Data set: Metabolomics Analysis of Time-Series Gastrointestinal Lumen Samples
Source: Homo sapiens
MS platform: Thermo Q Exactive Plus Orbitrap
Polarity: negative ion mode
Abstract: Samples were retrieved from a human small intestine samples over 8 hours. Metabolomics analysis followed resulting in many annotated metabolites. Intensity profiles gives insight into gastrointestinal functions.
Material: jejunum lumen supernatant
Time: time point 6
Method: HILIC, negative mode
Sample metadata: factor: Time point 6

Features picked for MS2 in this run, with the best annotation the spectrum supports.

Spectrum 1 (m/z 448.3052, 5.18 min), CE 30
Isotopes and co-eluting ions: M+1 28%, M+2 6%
> 74.0231 48 C2H4NO2-
> 386.3052 2 C25H40NO2- (loss of CH2O3)
> 404.3131 2
> 448.3049 100 C26H42NO5- (precursor)
What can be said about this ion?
The ion is C26H42NO5-. Likely class: Steroids and steroid derivatives.

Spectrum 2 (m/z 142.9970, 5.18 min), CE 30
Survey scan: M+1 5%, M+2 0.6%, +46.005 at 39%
> 53.0019 13 C3HO- (loss of C2H2O4)
> 68.9970 3 C3HO2- (loss of C2H2O3)
> 71.0123 33 C3H3O2- (loss of C2O3)
> 87.0075 8 C3H3O3- (loss of C2O2)
> 96.9917 5 C4HO3- (loss of CH2O2)
> 112.9864 19 C4HO4- (loss of CH2O)
> 124.9863 47
> 132.1510 3
> 140.9815 10
> 142.9969 100 C5H3O5- (precursor)
Which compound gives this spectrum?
The ion is C5H3O5-.

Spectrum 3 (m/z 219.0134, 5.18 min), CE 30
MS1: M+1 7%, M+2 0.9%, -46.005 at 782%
> 57.0332 38 C3H5O-
> 71.0123 76 C3H3O2-
> 73.0283 16 C3H5O2-
> 83.0125 14 C4H3O2-
> 85.0277 41 C4H5O2-
> 99.0072 100 C4H3O3-
> 111.0074 61 C5H3O3-
> 112.9868 69 C4HO4-
> 129.0182 59 C5H5O4- (loss of C2H2O4)
> 147.8853 10
What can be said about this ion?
The ion is C7H7O8-.

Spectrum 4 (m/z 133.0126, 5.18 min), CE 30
> 64.9039 14
> 71.0121 67 C3H3O2- (loss of CH2O3)
> 104.1113 14
> 115.0020 100 C4H3O4- (loss of H2O)
> 133.0125 27 C4H5O5- (precursor)
Which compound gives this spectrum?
The ion is C4H5O5-.

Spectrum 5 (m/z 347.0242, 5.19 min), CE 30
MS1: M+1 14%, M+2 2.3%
> 57.0330 11 C3H5O-
> 71.0122 27 C3H3O2-
> 73.0278 6 C3H5O2-
> 83.0123 8 C4H3O2-
> 85.0279 10 C4H5O2-
> 99.0071 47 C4H3O3-
> 111.0073 18 C5H3O3-
> 112.9863 72 C4HO4-
> 115.0024 5 C4H3O4-
> 129.0178 19 C5H5O4-
> 142.9969 100 C5H3O5-
> 145.0125 5 C5H5O5-
> 173.0075 54 C6H5O6-
> 175.0233 4 C6H7O6-
Annotation?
The ion is C12H11O12-.

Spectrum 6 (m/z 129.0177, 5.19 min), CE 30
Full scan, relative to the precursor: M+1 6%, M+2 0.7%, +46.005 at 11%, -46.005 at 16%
> 54.0719 5
> 55.0173 7 C3H3O- (loss of C2H2O3)
> 57.0331 74 C3H5O- (loss of C2O3)
> 67.0173 100 C4H3O- (loss of CH2O3)
> 70.9870 5
> 91.0585 6
> 103.8855 6
> 129.0175 23 C5H5O4- (precursor)
Best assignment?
The ion is C5H5O4-.

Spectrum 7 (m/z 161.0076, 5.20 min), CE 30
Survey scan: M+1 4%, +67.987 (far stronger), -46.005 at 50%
> 59.0123 100 C2H3O2-
> 71.0123 38 C3H3O2- (loss of C2H2O4)
> 73.0279 72 C3H5O2- (loss of C2O4)
> 85.0278 13
> 89.0230 30 C3H5O3- (loss of C2O3)
> 115.0192 9
> 116.9270 78
> 138.9908 8
> 142.9233 29
> 150.1527 8
> 153.8890 8
Identity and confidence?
The ion is C5H5O6-.

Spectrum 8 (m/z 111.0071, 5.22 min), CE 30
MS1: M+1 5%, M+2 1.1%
> 55.0174 33 C3H3O- (loss of C2O2)
> 83.0122 100 C4H3O2- (loss of CO)
> 111.0070 17 C5H3O3- (precursor)
What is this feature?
Likely formula C5H4O3 ([M-H]-, ion C5H3O3-).
Chance of each structure for C5H4O3 [M-H]-: 3-hydroxy-2H-pyran-2-one, O=c1occcc1O, p=0.08; 3-Hydroxy-4H-pyran-4-one, O=c1ccocc1O, p=0.07; none of these, p=0.85
